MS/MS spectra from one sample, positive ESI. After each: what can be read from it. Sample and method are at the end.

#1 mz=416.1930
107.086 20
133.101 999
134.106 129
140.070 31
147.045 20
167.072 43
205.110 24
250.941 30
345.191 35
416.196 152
Ion C19H30NO9+, likely [M+NH4]+ of C19H26O9; structure open. (p = 0.97). RT = 3.3 min.
Ranked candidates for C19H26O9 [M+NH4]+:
  CC(C)c1ccc(COC2OC(COC(=O)CC(=O)O)C(O)C(O)C2O)cc1 (in silico) 16%
  other 84%

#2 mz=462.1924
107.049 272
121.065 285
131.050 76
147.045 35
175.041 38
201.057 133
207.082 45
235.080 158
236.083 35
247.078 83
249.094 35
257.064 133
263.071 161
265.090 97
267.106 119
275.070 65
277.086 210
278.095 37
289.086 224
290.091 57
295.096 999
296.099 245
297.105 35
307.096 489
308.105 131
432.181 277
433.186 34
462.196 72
Ion C27H28NO6+, likely [M+H]+ of C27H27NO6; structure open. (p = 0.91). RT = 3.4 min.
Ranked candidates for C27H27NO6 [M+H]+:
  COc1cc(C=CC(=O)NCCc2ccc(O)cc2)cc2c1OC(c1ccc(O)cc1)C2CO (in silico) 15%
  other 85%

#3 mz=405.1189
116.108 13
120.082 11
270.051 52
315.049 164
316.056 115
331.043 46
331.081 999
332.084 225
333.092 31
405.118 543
Ion C20H21O9+, likely [M+H]+ of C20H20O9; structure open. (p = 0.91). RT = 3.4 min

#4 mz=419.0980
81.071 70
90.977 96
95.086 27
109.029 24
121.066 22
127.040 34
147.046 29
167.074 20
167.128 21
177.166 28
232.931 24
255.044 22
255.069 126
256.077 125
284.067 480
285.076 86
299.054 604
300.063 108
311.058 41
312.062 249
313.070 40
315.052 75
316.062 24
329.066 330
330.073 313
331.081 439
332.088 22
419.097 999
Ion formula C20H19O10+; adduct and structure open. (p = 0.95). RT = 3.4 min

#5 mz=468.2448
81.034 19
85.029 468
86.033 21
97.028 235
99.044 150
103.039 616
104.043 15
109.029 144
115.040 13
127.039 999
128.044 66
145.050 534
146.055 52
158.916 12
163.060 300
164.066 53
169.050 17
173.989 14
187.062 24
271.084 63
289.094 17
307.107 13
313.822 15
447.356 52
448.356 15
Assigned ions: 127.039 C6H7O3+, 103.039 C4H7O3+. Ion C20H38NO11+, likely [M+NH4]+ of C20H34O11; structure open. (p = 0.99). RT = 3.4 min

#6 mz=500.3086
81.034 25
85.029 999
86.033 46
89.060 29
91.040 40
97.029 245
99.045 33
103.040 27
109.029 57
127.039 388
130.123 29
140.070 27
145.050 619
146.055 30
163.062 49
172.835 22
Peaks explained: 145.050 C6H9O4+, 127.039 C6H7O3+, 85.029 C4H5O2+. Ion C22H46NO11+, likely [M+NH4]+ of C22H42O11; structure open. Likely class: Fatty Acyls. (p = 0.99). RT = 3.5 min.
Ranked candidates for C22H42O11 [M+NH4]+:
  decyl beta-maltopyranoside, CCCCCCCCCCOC1OC(CO)C(OC2OC(CO)C(O)C(O)C2O)C(O)C1O 10%
  CCCCCCCCCCOC1OC(CO)C(O)C(O)C1OC1OC(CO)C(O)C(O)C1O 7%
  other 83%

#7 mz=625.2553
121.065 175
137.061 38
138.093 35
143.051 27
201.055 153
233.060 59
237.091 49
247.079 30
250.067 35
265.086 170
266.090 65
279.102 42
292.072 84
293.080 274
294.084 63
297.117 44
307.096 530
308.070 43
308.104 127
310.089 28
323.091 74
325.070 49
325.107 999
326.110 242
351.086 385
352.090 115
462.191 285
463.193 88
Fragment formulas: 462.191 C27H28NO6+, 351.086 C20H15O6+, 325.107 C19H17O5+, 307.096 C19H15O4+. Tentative: Grossamide or its isomer (C36H36N2O8, [M+H]+), COc1cc(C2Oc3c(OC)cc(C=CC(=O)NCCc4ccc(O)cc4)cc3C2C(=O)NCCc2ccc(O)cc2)ccc1O, or a close isomer. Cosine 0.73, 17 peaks. RT = 3.8 min

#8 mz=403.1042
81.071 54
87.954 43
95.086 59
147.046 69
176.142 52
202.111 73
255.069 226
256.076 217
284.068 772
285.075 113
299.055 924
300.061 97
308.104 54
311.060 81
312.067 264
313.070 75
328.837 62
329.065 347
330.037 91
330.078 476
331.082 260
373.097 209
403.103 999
Ion C20H19O9+, likely [M+H]+ of C20H18O9; structure open. Likely class: Flavonoids. (p = 0.97). RT = 3.8 min

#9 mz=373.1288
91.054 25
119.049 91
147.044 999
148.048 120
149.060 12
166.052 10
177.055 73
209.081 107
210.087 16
Ion C20H21O7+, likely [M+H]+ of C20H20O7; structure open. (p = 0.90). RT = 3.8 min

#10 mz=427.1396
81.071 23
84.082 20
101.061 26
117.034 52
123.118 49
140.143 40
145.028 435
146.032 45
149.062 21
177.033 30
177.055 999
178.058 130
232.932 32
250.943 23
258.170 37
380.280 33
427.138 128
Ion formula C23H23O8+; adduct and structure open. Another ion of the same compound would help confirm this. (p = 0.92). RT = 3.9 min

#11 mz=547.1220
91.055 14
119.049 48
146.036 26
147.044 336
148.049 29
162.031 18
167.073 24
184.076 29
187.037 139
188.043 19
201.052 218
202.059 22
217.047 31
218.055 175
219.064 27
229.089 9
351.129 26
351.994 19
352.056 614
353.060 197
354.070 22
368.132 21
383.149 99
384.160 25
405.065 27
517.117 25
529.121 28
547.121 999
Ion C27H24NaO11+, likely [M+Na]+ of C27H24O11; structure open. (p = 0.95). RT = 3.9 min

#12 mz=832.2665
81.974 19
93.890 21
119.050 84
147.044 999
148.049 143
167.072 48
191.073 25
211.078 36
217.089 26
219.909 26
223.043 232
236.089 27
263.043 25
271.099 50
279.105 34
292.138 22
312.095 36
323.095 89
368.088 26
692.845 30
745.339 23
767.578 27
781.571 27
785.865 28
Unknown. RT = 4.1 min

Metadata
Species: Zea mays with Bacillus subtilis
MS platform: Q-Exactive
Preparation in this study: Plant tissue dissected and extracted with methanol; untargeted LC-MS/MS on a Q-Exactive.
Extract: methanol
Treatment: Bacillus subtilis inoculation
Material: corn plant tissue
Study: Corn-Bacillus Interaction V
Keywords: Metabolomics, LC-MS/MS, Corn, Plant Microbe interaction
